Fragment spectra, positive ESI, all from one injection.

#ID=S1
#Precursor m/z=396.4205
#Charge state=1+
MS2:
55.0543 / 89 "C4H7+"
57.0701 / 369 "C4H9+"
69.0700 / 522 "C5H9+"
71.0858 / 314 "C5H11+"
81.0702 / 136 "C6H9+"
83.0856 / 406 "C6H11+"
85.1013 / 226 "C6H13+"
86.0965 / 527 "C5H12N+"
89.0598 / 100
95.0859 / 148 "C7H11+"
97.1014 / 320 "C7H13+"
111.1170 / 274 "C8H15+"
118.1229 / 999 "C6H16NO+"
135.1174 / 79 "C10H15+"
147.1176 / 127
149.1332 / 82 "C11H17+"
161.1325 / 91
396.4204 / 663 "C26H54NO+ (precursor)"
Annotation: C26H54NO+; most likely C26H53NO as [M+H]+. No structure assigned. Class: Prenol lipids. Estimated probability 0.72. Observed at 6.6 min. Energy setting: 30.

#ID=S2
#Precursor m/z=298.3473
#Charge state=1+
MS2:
57.0701 / 14 "C4H9+"
71.0856 / 6 "C5H11+"
85.1014 / 5 "C6H13+"
298.3474 / 999 "C20H44N+ (precursor)"
Annotation: Composition C20H44N+; not identified further. Estimated probability 1.00. Observed at 6.4 min. Energy setting: 30.

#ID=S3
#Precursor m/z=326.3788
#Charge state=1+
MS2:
57.0701 / 38 "C4H9+"
71.0854 / 10 "C5H11+"
83.0854 / 5 "C6H11+"
85.1013 / 9 "C6H13+"
89.0600 / 6
98.9843 / 7
193.9942 / 6
249.9551 / 5
251.0390 / 6
326.3792 / 999 "C22H48N+ (precursor)"
Annotation: Composition C22H48N+; not identified further. Estimated probability 0.99. Observed at 6.8 min. Energy setting: 30.

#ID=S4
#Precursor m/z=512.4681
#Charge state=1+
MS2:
59.0494 / 37
62.0602 / 79 "C2H8NO+"
73.0286 / 252 "C3H5O2+"
81.0700 / 21
85.0650 / 46 "C5H9O+"
89.0599 / 64
102.0914 / 81 "C5H12NO+"
103.0756 / 35
123.1172 / 89 "C9H15+"
129.0916 / 83 "C7H13O2+"
133.0868 / 29
311.2948 / 266 "C20H39O2+"
312.2998 / 37
328.3224 / 75 "C20H42NO2+ (loss of C11H20O2)"
368.3528 / 999 "C23H46NO2+ (loss of C8H16O2)"
369.3568 / 166
394.3669 / 24
512.4672 / 187 "C31H62NO4+ (precursor)"
Annotation: Composition C31H62NO4+; not identified further. Estimated probability 0.97. Observed at 6.5 min. Energy setting: 30.

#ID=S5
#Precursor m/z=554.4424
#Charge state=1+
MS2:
62.0601 / 21
81.0700 / 67 "C6H9+"
84.0810 / 29
102.0915 / 120 "C5H12NO+"
115.0394 / 43 "C5H7O3+"
123.1171 / 244 "C9H15+"
283.2638 / 281 "C18H35O2+"
284.2662 / 37
340.3217 / 999 "C21H42NO2+"
341.3248 / 154
366.3370 / 60 "C23H44NO2+ (loss of C9H16O4)"
554.4440 / 32 "C32H60NO6+ (precursor)"
Annotation: Composition C32H60NO6+; not identified further. Class: Fatty Acyls. Estimated probability 0.96. Observed at 6.6 min. Energy setting: 30.

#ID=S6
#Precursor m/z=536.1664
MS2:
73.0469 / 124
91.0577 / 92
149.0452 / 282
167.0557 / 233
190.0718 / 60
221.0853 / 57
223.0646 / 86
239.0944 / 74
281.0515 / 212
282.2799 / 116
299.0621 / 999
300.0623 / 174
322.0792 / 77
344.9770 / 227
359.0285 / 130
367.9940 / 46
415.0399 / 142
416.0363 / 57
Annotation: Unknown. Observed at 6.6 min. Energy setting: 30.

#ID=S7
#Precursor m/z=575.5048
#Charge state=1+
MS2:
67.0544 / 568 "C5H7+"
69.0701 / 268 "C5H9+"
71.0857 / 470 "C5H11+"
79.0543 / 104 "C6H7+"
81.0700 / 928 "C6H9+"
83.0857 / 383 "C6H11+"
85.1013 / 348 "C6H13+"
93.0701 / 168 "C7H9+"
95.0857 / 999 "C7H11+"
97.1015 / 201 "C7H13+"
107.0860 / 121 "C8H11+"
109.1014 / 519 "C8H13+"
121.1016 / 136 "C9H13+"
123.1170 / 261 "C9H15+"
133.1014 / 103 "C10H13+"
135.1172 / 95 "C10H15+"
137.1325 / 130 "C10H17+"
575.5069 / 151 "C37H67O4+ (precursor)"
Annotation: Composition C37H67O4+; not identified further. Class: Glycerolipids. Estimated probability 1.00. Observed at 6.8 min. Energy setting: 30.

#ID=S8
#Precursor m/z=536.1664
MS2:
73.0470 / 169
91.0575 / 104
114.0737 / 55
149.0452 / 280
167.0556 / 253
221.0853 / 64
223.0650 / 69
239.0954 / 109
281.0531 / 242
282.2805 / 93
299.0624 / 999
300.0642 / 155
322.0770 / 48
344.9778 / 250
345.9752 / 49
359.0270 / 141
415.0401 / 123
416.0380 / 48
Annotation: Not annotated. Observed at 6.4 min. Energy setting: 30.

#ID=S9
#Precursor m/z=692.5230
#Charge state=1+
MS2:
81.0701 / 522 "C6H9+"
83.0855 / 414 "C6H11+"
85.1014 / 219 "C6H13+"
86.0968 / 260 "C5H12N+"
95.0857 / 697 "C7H11+"
97.1016 / 256 "C7H13+"
109.1013 / 434 "C8H13+"
120.9663 / 250
121.1018 / 157 "C9H13+"
123.1172 / 197 "C9H15+"
135.1169 / 195 "C10H15+"
155.0106 / 196 "C3H8O5P+"
239.2372 / 211 "C16H31O+"
551.5031 / 634 "C35H67O4+ (loss of C2H8NO4P)"
573.4868 / 265
577.5193 / 999
578.5164 / 255 "C36H68NO4+ (loss of CH7O4P)"
595.4738 / 242 "C35H66NO4P+•"
Annotation: Composition C37H75NO8P+; not identified further. Estimated probability 0.99. Observed at 6.8 min. Energy setting: 30.

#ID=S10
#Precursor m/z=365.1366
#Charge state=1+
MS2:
57.0701 / 24 "C4H9+"
69.0698 / 25 "C5H9+"
71.0860 / 25 "C5H11+"
83.0858 / 31 "C6H11+"
89.0598 / 21
95.0856 / 27 "C7H11+"
120.1030 / 14
184.0737 / 18 "C9H12O4+•"
243.0993 / 112 "C13H16NaO3+ (loss of C7H6O2)"
263.2012 / 24
365.1366 / 999 "C20H22NaO5+ (precursor)"
Annotation: C20H22NaO5+; most likely C20H22O5 as [M+Na]+. No structure assigned. Estimated probability 0.94. Observed at 6.6 min. Energy setting: 30.

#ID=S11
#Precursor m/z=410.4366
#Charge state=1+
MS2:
55.0545 / 74 "C4H7+"
57.0700 / 306 "C4H9+"
69.0700 / 299 "C5H9+"
71.0857 / 206 "C5H11+"
81.0701 / 58 "C6H9+"
83.0856 / 280 "C6H11+"
85.1015 / 118 "C6H13+"
95.0858 / 75 "C7H11+"
97.1013 / 271 "C7H13+"
100.1123 / 380 "C6H14N+"
109.1012 / 43 "C8H13+"
111.1171 / 179 "C8H15+"
125.1331 / 49 "C9H17+"
130.1230 / 36
132.1386 / 999 "C7H18NO+"
133.1422 / 43
151.0771 / 38
410.4351 / 248 "C27H56NO+ (precursor)"
Annotation: C27H56NO+; most likely C27H55NO as [M+H]+. No structure assigned. Estimated probability 0.75. Observed at 6.7 min. Energy setting: 30.

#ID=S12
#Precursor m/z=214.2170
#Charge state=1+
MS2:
57.0700 / 418 "C4H9+ (loss of C9H19NO)"
71.0857 / 250 "C5H11+ (loss of C8H17NO)"
85.1013 / 113 "C6H13+ (loss of C7H15NO)"
161.0019 / 19
214.2171 / 999 "C13H28NO+ (precursor)"
Annotation: Composition C13H28NO+; not identified further. Estimated probability 1.00. Observed at 6.8 min. Energy setting: 30.

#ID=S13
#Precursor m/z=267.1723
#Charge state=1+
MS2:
57.0699 / 51 "C4H9+"
81.0701 / 29
98.9843 / 999 "H4O4P+ (loss of C12H24)"
136.0624 / 52
140.0108 / 24
Annotation: C12H28O4P+; most likely C12H27O4P as [M+H]+. No structure assigned. Estimated probability 0.92. Observed at 6.4 min. Energy setting: 30.
Chance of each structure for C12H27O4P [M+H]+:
Tributyl phosphate, CCCCOP(=O)(OCCCC)OCCCC (0.30)
Triisobutyl phosphate, CC(C)COP(=O)(OCC(C)C)OCC(C)C (0.05)
none of these (0.65)

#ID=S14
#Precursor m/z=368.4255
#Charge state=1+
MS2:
57.0700 / 19 "C4H9+"
71.0857 / 17 "C5H11+"
85.1015 / 11 "C6H13+"
93.8715 / 6
95.0857 / 9
97.1011 / 9 "C7H13+"
109.1015 / 12
121.8883 / 7
148.9971 / 7
149.1325 / 8
200.2381 / 14 "C13H30N+ (loss of C12H24)"
330.1825 / 9
368.4272 / 999 "C25H54N+ (precursor)"
Annotation: Composition C25H54N+; not identified further. Class: Organonitrogen compounds. Estimated probability 0.99. Observed at 6.6 min. Energy setting: 30.

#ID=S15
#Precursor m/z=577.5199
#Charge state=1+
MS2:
67.0544 / 476 "C5H7+"
69.0701 / 527 "C5H9+"
71.0857 / 787 "C5H11+"
81.0700 / 810 "C6H9+"
83.0857 / 622 "C6H11+"
85.1013 / 577 "C6H13+"
93.0701 / 116 "C7H9+"
95.0857 / 999 "C7H11+"
96.0893 / 95
97.1014 / 474 "C7H13+"
107.0858 / 127 "C8H11+"
109.1013 / 582 "C8H13+"
111.1172 / 113 "C8H15+"
121.1014 / 286 "C9H13+"
123.1167 / 189 "C9H15+"
135.1169 / 250 "C10H15+"
149.1331 / 108 "C11H17+"
577.5181 / 114 "C37H69O4+ (precursor)"
Annotation: Composition C37H69O4+; not identified further. Estimated probability 1.00. Observed at 6.4 min. Energy setting: 30.

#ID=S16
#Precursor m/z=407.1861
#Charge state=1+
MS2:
89.0601 / 37
95.0859 / 60 "C7H11+"
116.1260 / 26
149.0236 / 493 "C8H5O3+"
161.0607 / 33
161.9574 / 32
167.0341 / 281 "C8H7O4+"
184.0741 / 71
203.1061 / 137 "C13H15O2+"
205.0864 / 999 "C12H13O3+"
206.0902 / 80
215.0716 / 85 "C13H11O3+ (loss of C12H16O2)"
241.0868 / 35
271.1332 / 81 "C17H19O3+ (loss of C8H8O2)"
321.0504 / 122
333.1118 / 66 "C21H17O4+ (loss of C4H10O)"
341.0113 / 57
360.3236 / 38
Annotation: Composition C25H27O5+; not identified further. Estimated probability 0.99. Observed at 6.6 min. Energy setting: 30.

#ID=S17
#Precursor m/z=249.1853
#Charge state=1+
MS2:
57.0700 / 238 "C4H9+ (loss of C12H16O2)"
137.0598 / 120 "C8H9O2+ (loss of C8H16)"
161.0963 / 97 "C11H13O+ (loss of C5H12O)"
193.0996 / 22
193.1227 / 999 "C12H17O2+ (loss of C4H8)"
193.1454 / 34
194.1265 / 86
249.1854 / 833 "C16H25O2+ (precursor)"
Annotation: Composition C16H25O2+; not identified further. Estimated probability 1.00. Observed at 6.5 min. Energy setting: 30.

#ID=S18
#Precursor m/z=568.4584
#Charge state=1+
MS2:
62.0601 / 26
81.0700 / 60 "C6H9+"
102.0915 / 111 "C5H12NO+"
123.1171 / 270 "C9H15+"
311.2951 / 257 "C20H39O2+"
312.2974 / 30
328.3216 / 22
368.3530 / 999 "C23H46NO2+"
369.3562 / 157
394.3680 / 53 "C25H48NO2+ (loss of C8H14O4)"
568.4590 / 53 "C33H62NO6+ (precursor)"
Annotation: Composition C33H62NO6+; not identified further. Estimated probability 0.99. Observed at 6.7 min. Energy setting: 30.

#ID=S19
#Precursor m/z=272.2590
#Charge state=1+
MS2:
57.0700 / 338 "C4H9+"
62.0602 / 523 "C2H8NO+"
71.0857 / 237 "C5H11+"
72.0445 / 363 "C3H6NO+"
85.1012 / 126 "C6H13+ (loss of C10H21NO2)"
86.0601 / 22
90.0551 / 249 "C3H8NO2+ (loss of C13H26)"
226.2542 / 41 "C15H32N+ (loss of CH2O2)"
230.1398 / 139
231.1233 / 65
244.2639 / 999 "C15H34NO+ (loss of CO)"
245.2679 / 123
254.2485 / 443 "C16H32NO+ (loss of H2O)"
255.2523 / 63
272.2593 / 524 "C16H34NO2+ (precursor)"
Annotation: NAE 14:0, C16H33NO2, [M+H]+; N-acylethanolamine by its class-specific fragments. Observed at 6.9 min. Energy setting: 30.

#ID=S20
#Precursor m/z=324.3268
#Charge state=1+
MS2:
53.9768 / 7
57.0698 / 8 "C4H9+"
86.0964 / 19 "C5H12N+"
100.8666 / 5
324.3267 / 999 "C21H42NO+ (precursor)"
Annotation: Composition C21H42NO+; not identified further. Estimated probability 0.97. Observed at 6.8 min. Energy setting: 30.
Chance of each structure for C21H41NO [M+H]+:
1-piperidin-1-ylhexadecan-1-one, CCCCCCCCCCCCCCCC(=O)N1CCCCC1 (0.47)
none of these (0.53)

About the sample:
Mass spectrometer: Thermo Orbitrap Exploris 120
Run details: strain: isolate D73; material: sterilized milk culture; treatment: psychrophilic isolate inoculated, 6.5 C for 10 days; group: psychrophile; method: positive ion mode; chromatography: Reversed phase; ACQUITY UPLC HSS T3 (150 x 2.1mm,1.8um)
Title: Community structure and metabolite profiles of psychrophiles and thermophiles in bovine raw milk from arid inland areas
